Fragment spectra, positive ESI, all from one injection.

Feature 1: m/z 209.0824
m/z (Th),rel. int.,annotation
91.0545,49,C7H7+
95.0126,999,C5H3O2+
96.0158,48,
115.0529,54,C9H7+ (C2H6O4 lost)
117.0701,132,C9H9+ (C2H4O4 lost)
145.0643,177,C10H9O+ (CH2O2 + H2O lost)
173.0608,64,C11H9O2+ (2 H2O lost)
What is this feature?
Composition C11H13O4+; not identified further. Eluted at 4.7 min.

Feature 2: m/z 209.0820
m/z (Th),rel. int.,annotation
91.0543,51,C7H7+
95.0127,999,C5H3O2+
96.0159,57,
115.0550,43,C9H7+ (C2H6O4 lost)
117.0692,152,C9H9+ (C2H4O4 lost)
145.0643,190,C10H9O+ (CH2O2 + H2O lost)
173.0595,92,C11H9O2+ (2 H2O lost)
Which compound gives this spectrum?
Composition C11H13O4+; not identified further. Eluted at 4.7 min.

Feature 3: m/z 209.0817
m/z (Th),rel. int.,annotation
91.0536,63,C7H7+
95.0124,999,C5H3O2+
96.0164,55,
115.0551,58,C9H7+ (C2H6O4 lost)
117.0692,129,C9H9+ (C2H4O4 lost)
145.0645,209,C10H9O+ (CH2O2 + H2O lost)
173.0604,84,C11H9O2+ (2 H2O lost)
What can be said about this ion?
Composition C11H13O4+; not identified further. Eluted at 4.7 min.

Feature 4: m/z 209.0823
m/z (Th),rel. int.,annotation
91.0538,57,C7H7+
95.0125,999,C5H3O2+
96.0160,50,
115.0542,58,C9H7+ (C2H6O4 lost)
117.0697,140,C9H9+ (C2H4O4 lost)
145.0642,211,C10H9O+ (CH2O2 + H2O lost)
173.0584,96,C11H9O2+ (2 H2O lost)
Annotation?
Composition C11H13O4+; not identified further. Eluted at 4.8 min.

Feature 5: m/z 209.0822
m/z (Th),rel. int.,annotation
91.0539,52,C7H7+
95.0127,999,C5H3O2+
115.0526,53,C9H7+ (C2H6O4 lost)
117.0699,107,C9H9+ (C2H4O4 lost)
145.0646,203,C10H9O+ (CH2O2 + H2O lost)
173.0600,95,C11H9O2+ (2 H2O lost)
Identity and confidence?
Composition C11H13O4+; not identified further. Eluted at 4.8 min.

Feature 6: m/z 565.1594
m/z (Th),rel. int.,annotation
397.0963,240,C14H21O13+
409.0886,683,
427.1005,999,C22H19O9+
445.1094,214,C22H21O10+
457.1131,269,C23H21O10+
499.1197,430,C25H23O11+ (CH6O3 lost)
511.1206,402,C26H23O11+ (3 H2O lost)
529.1374,673,C26H25O12+ (2 H2O lost)
530.1305,266,
547.1455,425,C26H27O13+ (H2O lost)
What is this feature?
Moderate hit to Isoschaftoside, O=c1cc(-c2ccc(O)cc2)oc2c(C3OC(CO)C(O)C(O)C3O)c(O)c(C3OCC(O)C(O)C3O)c(O)c12; C26H28O14 as [M+H]+. The formula is firmer than the structure. Eluted at 4.9 min.

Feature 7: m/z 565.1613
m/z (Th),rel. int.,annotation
409.0879,675,
427.1000,999,C22H19O9+
428.1023,339,
445.1111,293,C22H21O10+
457.1069,276,
481.1147,428,C25H21O10+ (CH8O4 lost)
499.1236,475,C25H23O11+ (CH6O3 lost)
511.1212,715,C26H23O11+ (3 H2O lost)
529.1290,626,C26H25O12+ (2 H2O lost)
547.1362,515,
What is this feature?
[M+H]+ of C26H28O14: Isoschaftoside, O=c1cc(-c2ccc(O)cc2)oc2c(C3OC(CO)C(O)C(O)C3O)c(O)c(C3OCC(O)C(O)C3O)c(O)c12, or an isomer much like it. Eluted at 4.9 min.
Chance of each structure for C26H28O14 [M+H]+: Isoschaftoside, O=c1cc(-c2ccc(O)cc2)oc2c(C3OC(CO)C(O)C(O)C3O)c(O)c(C3OCC(O)C(O)C3O)c(O)c12 0.27; Schaftoside, O=c1cc(-c2ccc(O)cc2)oc2c(C3OCC(O)C(O)C3O)c(O)c(C3OC(CO)C(O)C(O)C3O)c(O)c12 0.25; none of these 0.48

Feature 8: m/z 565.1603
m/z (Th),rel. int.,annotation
409.0901,742,
427.0994,999,C22H19O9+
445.1118,458,C22H21O10+
457.1119,367,C23H21O10+
481.1096,360,C25H21O10+ (CH8O4 lost)
493.1132,308,C26H21O10+ (H8O4 lost)
499.1219,492,C25H23O11+ (CH6O3 lost)
511.1204,827,C26H23O11+ (3 H2O lost)
529.1354,895,C26H25O12+ (2 H2O lost)
547.1403,564,C26H27O13+ (H2O lost)
What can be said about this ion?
C26H28O14, seen as [M+H]+. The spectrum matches Isoschaftoside, O=c1cc(-c2ccc(O)cc2)oc2c(C3OC(CO)C(O)C(O)C3O)c(O)c(C3OCC(O)C(O)C3O)c(O)c12 (MSI level 2). Eluted at 5.0 min.

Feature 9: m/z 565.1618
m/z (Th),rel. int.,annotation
409.0907,855,
427.1034,999,
445.1120,383,C22H21O10+
457.1110,384,C23H21O10+
469.1115,434,C24H21O10+ (C2H8O4 lost)
481.1105,401,C25H21O10+ (CH8O4 lost)
499.1258,408,C25H23O11+ (CH6O3 lost)
511.1203,839,C26H23O11+ (3 H2O lost)
529.1329,917,C26H25O12+ (2 H2O lost)
547.1464,570,C26H27O13+ (H2O lost)
Annotation?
[M+H]+ of C26H28O14: Isoschaftoside, O=c1cc(-c2ccc(O)cc2)oc2c(C3OC(CO)C(O)C(O)C3O)c(O)c(C3OCC(O)C(O)C3O)c(O)c12, or an isomer much like it. Eluted at 5.0 min.
Chance of each structure for C26H28O14 [M+H]+: Isoschaftoside, O=c1cc(-c2ccc(O)cc2)oc2c(C3OC(CO)C(O)C(O)C3O)c(O)c(C3OCC(O)C(O)C3O)c(O)c12 0.28; Schaftoside, O=c1cc(-c2ccc(O)cc2)oc2c(C3OCC(O)C(O)C3O)c(O)c(C3OC(CO)C(O)C(O)C3O)c(O)c12 0.25; none of these 0.47

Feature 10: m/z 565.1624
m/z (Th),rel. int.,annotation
409.0895,770,
427.1022,999,C22H19O9+
445.1098,482,C22H21O10+
457.1104,380,C23H21O10+
469.1104,400,C24H21O10+ (C2H8O4 lost)
481.1146,471,C25H21O10+ (CH8O4 lost)
499.1200,455,C25H23O11+ (CH6O3 lost)
511.1219,729,C26H23O11+ (3 H2O lost)
529.1335,799,C26H25O12+ (2 H2O lost)
547.1437,543,C26H27O13+ (H2O lost)
What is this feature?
[M+H]+ of C26H28O14: Isoschaftoside, O=c1cc(-c2ccc(O)cc2)oc2c(C3OC(CO)C(O)C(O)C3O)c(O)c(C3OCC(O)C(O)C3O)c(O)c12, or an isomer much like it. Eluted at 5.0 min.
Chance of each structure for C26H28O14 [M+H]+: Isoschaftoside, O=c1cc(-c2ccc(O)cc2)oc2c(C3OC(CO)C(O)C(O)C3O)c(O)c(C3OCC(O)C(O)C3O)c(O)c12 0.28; Schaftoside, O=c1cc(-c2ccc(O)cc2)oc2c(C3OCC(O)C(O)C3O)c(O)c(C3OC(CO)C(O)C(O)C3O)c(O)c12 0.25; none of these 0.47

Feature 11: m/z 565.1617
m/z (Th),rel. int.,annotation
379.0802,334,
409.0919,715,
427.1008,999,C22H19O9+
445.1110,375,C22H21O10+
457.1120,290,C23H21O10+
481.1146,315,C25H21O10+ (CH8O4 lost)
499.1234,393,C25H23O11+ (CH6O3 lost)
511.1235,702,C26H23O11+ (3 H2O lost)
529.1333,695,C26H25O12+ (2 H2O lost)
547.1431,545,C26H27O13+ (H2O lost)
Which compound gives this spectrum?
[M+H]+ of C26H28O14: Isoschaftoside, O=c1cc(-c2ccc(O)cc2)oc2c(C3OC(CO)C(O)C(O)C3O)c(O)c(C3OCC(O)C(O)C3O)c(O)c12, or an isomer much like it. Likely class: Flavonoids. Eluted at 5.0 min.
Chance of each structure for C26H28O14 [M+H]+: Isoschaftoside, O=c1cc(-c2ccc(O)cc2)oc2c(C3OC(CO)C(O)C(O)C3O)c(O)c(C3OCC(O)C(O)C3O)c(O)c12 0.28; Schaftoside, O=c1cc(-c2ccc(O)cc2)oc2c(C3OCC(O)C(O)C3O)c(O)c(C3OC(CO)C(O)C(O)C3O)c(O)c12 0.25; none of these 0.47

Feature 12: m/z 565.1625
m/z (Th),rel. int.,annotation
409.0919,778,
427.1026,999,C22H19O9+
428.1049,301,
445.1127,375,C22H21O10+
457.1109,314,C23H21O10+
481.1134,337,C25H21O10+ (CH8O4 lost)
499.1216,427,C25H23O11+ (CH6O3 lost)
511.1223,654,C26H23O11+ (3 H2O lost)
529.1323,777,C26H25O12+ (2 H2O lost)
547.1440,476,C26H27O13+ (H2O lost)
Which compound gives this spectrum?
[M+H]+ of C26H28O14: Isoschaftoside, O=c1cc(-c2ccc(O)cc2)oc2c(C3OC(CO)C(O)C(O)C3O)c(O)c(C3OCC(O)C(O)C3O)c(O)c12, or an isomer much like it. Eluted at 5.0 min.
Chance of each structure for C26H28O14 [M+H]+: Isoschaftoside, O=c1cc(-c2ccc(O)cc2)oc2c(C3OC(CO)C(O)C(O)C3O)c(O)c(C3OCC(O)C(O)C3O)c(O)c12 0.28; Schaftoside, O=c1cc(-c2ccc(O)cc2)oc2c(C3OCC(O)C(O)C3O)c(O)c(C3OC(CO)C(O)C(O)C3O)c(O)c12 0.25; none of these 0.47

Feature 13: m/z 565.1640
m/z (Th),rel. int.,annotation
379.0796,283,
409.0927,659,C15H21O13+
427.1005,999,C22H19O9+
428.1065,248,
445.1108,244,C22H21O10+
481.1114,278,C25H21O10+ (CH8O4 lost)
499.1266,372,C25H23O11+ (CH6O3 lost)
511.1223,671,C26H23O11+ (3 H2O lost)
529.1329,736,C26H25O12+ (2 H2O lost)
547.1415,453,C26H27O13+ (H2O lost)
Which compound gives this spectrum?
[M+H]+ of C26H28O14: Isoschaftoside, O=c1cc(-c2ccc(O)cc2)oc2c(C3OC(CO)C(O)C(O)C3O)c(O)c(C3OCC(O)C(O)C3O)c(O)c12, or an isomer much like it. Likely class: Flavonoids. Eluted at 5.0 min.
Chance of each structure for C26H28O14 [M+H]+: Isoschaftoside, O=c1cc(-c2ccc(O)cc2)oc2c(C3OC(CO)C(O)C(O)C3O)c(O)c(C3OCC(O)C(O)C3O)c(O)c12 0.28; Schaftoside, O=c1cc(-c2ccc(O)cc2)oc2c(C3OCC(O)C(O)C3O)c(O)c(C3OC(CO)C(O)C(O)C3O)c(O)c12 0.25; none of these 0.47

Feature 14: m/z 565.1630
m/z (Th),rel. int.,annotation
409.0912,724,
427.1011,999,C22H19O9+
428.1007,280,
445.1066,270,
457.1116,232,C23H21O10+
481.1113,316,C25H21O10+ (CH8O4 lost)
499.1226,339,C25H23O11+ (CH6O3 lost)
511.1224,623,C26H23O11+ (3 H2O lost)
529.1339,572,C26H25O12+ (2 H2O lost)
547.1431,428,C26H27O13+ (H2O lost)
What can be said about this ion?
[M+H]+ of C26H28O14: Isoschaftoside, O=c1cc(-c2ccc(O)cc2)oc2c(C3OC(CO)C(O)C(O)C3O)c(O)c(C3OCC(O)C(O)C3O)c(O)c12, or an isomer much like it. Likely class: Flavonoids. Eluted at 5.1 min.
Chance of each structure for C26H28O14 [M+H]+: Isoschaftoside, O=c1cc(-c2ccc(O)cc2)oc2c(C3OC(CO)C(O)C(O)C3O)c(O)c(C3OCC(O)C(O)C3O)c(O)c12 0.28; Schaftoside, O=c1cc(-c2ccc(O)cc2)oc2c(C3OCC(O)C(O)C3O)c(O)c(C3OC(CO)C(O)C(O)C3O)c(O)c12 0.25; none of these 0.47

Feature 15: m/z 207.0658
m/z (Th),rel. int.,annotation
77.0375,105,C6H5+
81.0705,157,
91.0543,999,C7H7+
95.0118,128,C5H3O2+
118.0411,115,
119.0488,381,C8H7O+ (C3H4O3 lost)
132.0212,176,
135.0426,106,C8H7O2+ (C3H4O2 lost)
147.0446,602,C9H7O2+ (C2H4O2 lost)
149.0234,237,C8H5O3+ (C3H6O lost)
Best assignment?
Composition C11H11O4+; not identified further. Eluted at 5.3 min.

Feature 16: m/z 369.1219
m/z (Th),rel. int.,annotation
81.0719,69,
83.0482,222,C5H7O+
85.0270,125,C4H5O2+
119.0476,90,C8H7O+
147.0419,111,
175.0387,465,C10H7O3+
176.0465,94,
207.0647,999,C11H11O4+
208.0686,186,
256.1148,82,
What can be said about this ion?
Likely formula C17H20O9 ([M+H]+, ion C17H21O9+). Eluted at 5.3 min.

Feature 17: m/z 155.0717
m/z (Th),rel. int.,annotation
67.9347,45,
69.0330,187,C4H5O+ (C4H6O2 lost)
71.9311,86,
72.9359,44,
77.0380,52,C6H5+ (C2H6O3 lost)
79.0565,117,
81.0692,135,C6H9+ (C2H2O3 lost)
95.0492,157,C6H7O+ (C2H4O2 lost)
97.0295,999,C5H5O2+ (C3H6O lost)
109.0641,104,C7H9O+ (CH2O2 lost)
What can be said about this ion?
Composition C8H11O3+; not identified further. Eluted at 5.5 min.

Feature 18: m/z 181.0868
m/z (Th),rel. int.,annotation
77.0382,260,C6H5+
79.0541,331,C6H7+
81.0694,181,C6H9+
83.0495,999,C5H7O+ (C5H6O2 lost)
91.0540,225,C7H7+ (C3H6O3 lost)
93.0695,180,C7H9+ (C3H4O3 lost)
95.0495,168,C6H7O+ (C4H6O2 lost)
97.0274,404,C5H5O2+ (C5H8O lost)
97.9674,245,
125.0240,332,C6H5O3+ (C4H8 lost)
What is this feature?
Likely formula C10H12O3 ([M+H]+, ion C10H13O3+). Eluted at 5.7 min.
Chance of each structure for C10H12O3 [M+H]+: 4-(4-methyl-2-oxopent-3-enyl)-2H-furan-5-one, CC(C)=CC(=O)CC1=CCOC1=O 0.45; 3-methyl-3-(3-methylbut-2-enoyl)furan-2-one, CC(C)=CC(=O)C1(C)C=COC1=O 0.09; none of these 0.46

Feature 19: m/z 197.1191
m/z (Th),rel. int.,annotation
81.0709,181,C6H9+
83.0495,189,
91.0540,418,C7H7+
93.0714,204,
95.0479,240,C6H7O+
105.0690,999,C8H9+ (C3H8O3 lost)
107.0850,959,C8H11+ (C3H6O3 lost)
133.1002,886,C10H13+ (CH2O2 + H2O lost)
161.0945,330,C11H13O+ (2 H2O lost)
179.1046,223,C11H15O2+ (H2O lost)
Annotation?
Level 3: C11H16O3 | [M+H]+ | Loliolide or isomer | CC1(C)CC(O)CC2(C)OC(=O)C=C12. Eluted at 5.8 min.

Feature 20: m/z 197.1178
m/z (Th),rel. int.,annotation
79.0535,290,C6H7+
81.0685,269,C6H9+
83.0485,272,
91.0537,600,C7H7+
93.0702,398,C7H9+
105.0696,639,C8H9+ (C3H8O3 lost)
107.0854,671,C8H11+ (C3H6O3 lost)
119.0824,242,
133.1008,999,C10H13+ (CH2O2 + H2O lost)
179.1081,258,
Identity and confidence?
[M+H]+ of C11H16O3. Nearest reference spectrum Loliolide, CC1(C)CC(O)CC2(C)OC(=O)C=C12; the fit is partial, so an isomer is as likely. Eluted at 5.8 min.

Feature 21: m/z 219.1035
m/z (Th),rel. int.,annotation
83.0491,269,C5H7O+
91.0539,260,C7H7+
129.0692,638,C10H9+ (C3H6O3 lost)
131.0847,434,C10H11+ (C3H4O3 lost)
141.0701,466,C11H9+ (C2H6O3 lost)
146.0775,272,
158.0714,486,
174.0666,999,
186.0676,273,
189.0885,577,
Which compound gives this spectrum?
Composition C13H15O3+; not identified further. Eluted at 6.1 min.

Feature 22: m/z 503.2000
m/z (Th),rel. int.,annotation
85.0280,194,C4H5O2+
137.0592,999,C8H9O2+
161.0585,234,C10H9O2+
163.0738,148,C10H11O2+
175.0759,596,C11H11O2+
199.0736,136,C13H11O2+
279.0992,184,C18H15O3+
291.1001,225,C19H15O3+
311.1270,463,C19H19O4+
323.1310,365,C13H23O9+
What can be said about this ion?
Composition C26H31O10+; not identified further. Eluted at 6.4 min.

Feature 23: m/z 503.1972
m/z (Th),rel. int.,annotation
85.0289,175,C4H5O2+
137.0596,999,C8H9O2+
161.0598,160,C10H9O2+
163.0748,136,C10H11O2+
175.0755,528,C11H11O2+
199.0753,131,C13H11O2+
279.1020,232,C18H15O3+
291.1015,146,C19H15O3+
311.1268,523,C19H19O4+
323.1260,392,C20H19O4+
Identity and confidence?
Composition C26H31O10+; not identified further. Eluted at 6.4 min.

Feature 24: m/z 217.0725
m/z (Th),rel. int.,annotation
69.0697,198,C5H9+
71.0488,247,C4H7O+
79.0558,278,
81.0690,235,C6H9+
83.0487,778,C5H7O+
97.0286,999,C5H5O2+
97.0642,860,C6H9O+
111.0417,363,
125.0609,354,C7H9O2+ (C2H4O4 lost)
153.0532,193,C8H9O3+ (CH2O2 + H2O lost)
Identity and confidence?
Composition C9H13O6+; not identified further. Eluted at 6.5 min.

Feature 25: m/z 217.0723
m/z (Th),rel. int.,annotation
71.0490,185,C4H7O+
79.0541,361,C6H7+
81.0696,206,C6H9+
83.0483,606,C5H7O+
85.0270,218,C4H5O2+
85.0642,177,C5H9O+
97.0282,999,C5H5O2+
97.0653,931,C6H9O+
111.0462,197,
125.0591,349,C7H9O2+ (C2H4O4 lost)
Best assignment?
Composition C9H13O6+; not identified further. Eluted at 6.5 min.

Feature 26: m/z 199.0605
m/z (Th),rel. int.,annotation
67.0511,75,
71.0481,52,C4H7O+
72.9355,61,
79.0529,54,C6H7+
83.0481,136,C5H7O+
95.0126,999,C5H3O2+
96.0168,173,
97.0269,113,C5H5O2+
107.0491,50,C7H7O+ (C2H4O4 lost)
128.9536,69,
Identity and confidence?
Composition C9H11O5+; not identified further. Another ion of the same compound would help confirm this. Eluted at 6.5 min.

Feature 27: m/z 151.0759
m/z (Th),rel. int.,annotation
69.0365,47,
77.0379,162,C6H5+ (C3H6O2 lost)
79.0546,139,C6H7+ (C3H4O2 lost)
91.0544,112,C7H7+ (C2H4O2 lost)
93.0562,49,
95.0126,999,C5H3O2+ (C4H8 lost)
96.0166,74,
103.0525,47,C8H7+ (CH4O2 lost)
105.0685,113,C8H9+ (CH2O2 lost)
113.0681,53,
Which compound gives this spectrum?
Ion formula probably C9H11O2+. Eluted at 6.6 min.

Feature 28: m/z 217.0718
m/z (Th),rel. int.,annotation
71.0490,150,C4H7O+
79.0541,199,C6H7+
81.0689,173,C6H9+
83.0479,529,C5H7O+
95.0472,132,
97.0288,999,C5H5O2+
97.0634,435,C6H9O+
111.0435,180,C6H7O2+
123.0051,121,
125.0608,154,C7H9O2+ (C2H4O4 lost)
Annotation?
Composition C9H13O6+; not identified further. Eluted at 6.8 min.

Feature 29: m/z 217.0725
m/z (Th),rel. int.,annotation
71.0488,183,C4H7O+
79.0533,189,C6H7+
83.0151,111,
83.0486,281,C5H7O+
97.0279,999,C5H5O2+
97.0642,750,C6H9O+
107.0496,114,C7H7O+
111.0431,176,C6H7O2+
113.0244,102,C5H5O3+
125.0584,297,C7H9O2+ (C2H4O4 lost)
Best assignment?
Composition C9H13O6+; not identified further. Eluted at 6.8 min.

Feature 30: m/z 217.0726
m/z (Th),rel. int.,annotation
79.0529,262,C6H7+
83.0488,444,C5H7O+
85.0271,190,C4H5O2+
97.0279,999,C5H5O2+
97.0646,709,C6H9O+
123.0090,121,
125.0601,326,C7H9O2+ (C2H4O4 lost)
129.0710,145,
137.0604,120,C8H9O2+ (CH4O4 lost)
174.0622,118,
Which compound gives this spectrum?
Composition C9H13O6+; not identified further. Eluted at 6.8 min.

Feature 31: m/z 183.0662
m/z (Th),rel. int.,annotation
65.0398,167,C5H5+
67.0537,569,C5H7+
77.0381,124,C6H5+
83.0491,999,C5H7O+
91.0548,203,C7H7+ (C2H4O4 lost)
95.0488,715,C6H7O+ (C3H4O3 lost)
97.0256,126,
97.9683,187,
109.0657,195,C7H9O+ (C2H2O3 lost)
123.0449,373,C7H7O2+ (C2H4O2 lost)
What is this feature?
Composition C9H11O4+; not identified further. Eluted at 7.0 min.

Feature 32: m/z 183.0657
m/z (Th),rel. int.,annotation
67.0540,929,C5H7+
77.0376,319,C6H5+
79.0538,107,C6H7+
83.0488,842,C5H7O+
91.0552,147,C7H7+ (C2H4O4 lost)
95.0487,999,C6H7O+ (C3H4O3 lost)
109.0631,216,C7H9O+ (C2H2O3 lost)
119.0479,112,C8H7O+ (CH2O2 + H2O lost)
123.0431,522,C7H7O2+ (C2H4O2 lost)
125.0235,142,C6H5O3+ (C3H6O lost)
Best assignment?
Composition C9H11O4+; not identified further. Eluted at 7.0 min.

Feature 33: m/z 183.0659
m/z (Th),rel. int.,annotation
67.0536,925,C5H7+
77.0383,273,C6H5+
79.0551,205,C6H7+
81.0692,129,C6H9+
83.0492,732,C5H7O+
91.0553,188,C7H7+ (C2H4O4 lost)
95.0487,999,C6H7O+ (C3H4O3 lost)
109.0651,145,C7H9O+ (C2H2O3 lost)
119.0497,150,C8H7O+ (CH2O2 + H2O lost)
123.0443,384,C7H7O2+ (C2H4O2 lost)
Which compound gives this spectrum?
Composition C9H11O4+; not identified further. Eluted at 7.0 min.

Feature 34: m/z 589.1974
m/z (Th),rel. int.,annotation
85.0291,172,C4H5O2+
127.0384,264,C6H7O3+
137.0587,797,C8H9O2+
145.0511,143,
163.0727,265,
175.0751,999,C11H11O2+
176.0782,173,
311.1271,257,C19H19O4+
323.1260,619,C20H19O4+
325.1385,162,
What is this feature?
Composition C29H33O13+; not identified further. Eluted at 7.1 min.

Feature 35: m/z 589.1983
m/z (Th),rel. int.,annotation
127.0378,299,C6H7O3+
137.0598,999,C8H9O2+
145.0483,191,C6H9O4+
163.0750,186,C10H11O2+
175.0758,684,C11H11O2+
199.0725,200,
291.0994,231,C19H15O3+
311.1294,213,C19H19O4+
323.1252,529,C20H19O4+
324.1308,178,
What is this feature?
Composition C29H33O13+; not identified further. Eluted at 7.1 min.

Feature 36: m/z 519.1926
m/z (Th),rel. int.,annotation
137.0623,563,
161.0595,208,C10H9O2+
307.0969,725,C19H15O4+
309.1078,375,
321.1122,738,C20H17O4+
327.1250,875,
328.1308,232,
339.1230,999,C20H19O5+
340.1272,217,
357.1317,610,C20H21O6+
Which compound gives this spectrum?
Composition C26H31O11+; not identified further. Eluted at 7.2 min.

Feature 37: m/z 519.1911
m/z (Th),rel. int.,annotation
137.0589,462,C8H9O2+
289.0833,217,
307.0956,448,C19H15O4+
309.1094,272,C19H17O4+
321.1127,665,C20H17O4+
327.1216,938,C19H19O5+
328.1281,242,
339.1225,999,C20H19O5+
340.1252,228,
357.1315,697,C20H21O6+
What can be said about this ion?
Composition C26H31O11+; not identified further. Eluted at 7.2 min.

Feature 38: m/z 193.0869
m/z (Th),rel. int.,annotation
79.0543,351,C6H7+
83.0490,266,C5H7O+
91.0528,578,C7H7+
95.0133,208,C5H3O2+ (C6H10O lost)
103.0539,113,C8H7+ (C3H6O3 lost)
105.0702,999,C8H9+ (C3H4O3 lost)
106.0714,125,
119.0837,309,C9H11+ (C2H2O3 lost)
133.0652,567,C9H9O+ (C2H4O2 lost)
147.0800,137,C10H11O+ (CH2O2 lost)
What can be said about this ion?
Composition C11H13O3+; not identified further. Eluted at 7.5 min.

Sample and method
Listed for the study as a whole: Myoporeae, Eremophila, Bontia daphnoides, Myoporum
MS platform: micrOTOF-Q II
Preparation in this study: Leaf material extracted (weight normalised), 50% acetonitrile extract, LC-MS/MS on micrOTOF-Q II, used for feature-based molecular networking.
Material: leaf extract
Title: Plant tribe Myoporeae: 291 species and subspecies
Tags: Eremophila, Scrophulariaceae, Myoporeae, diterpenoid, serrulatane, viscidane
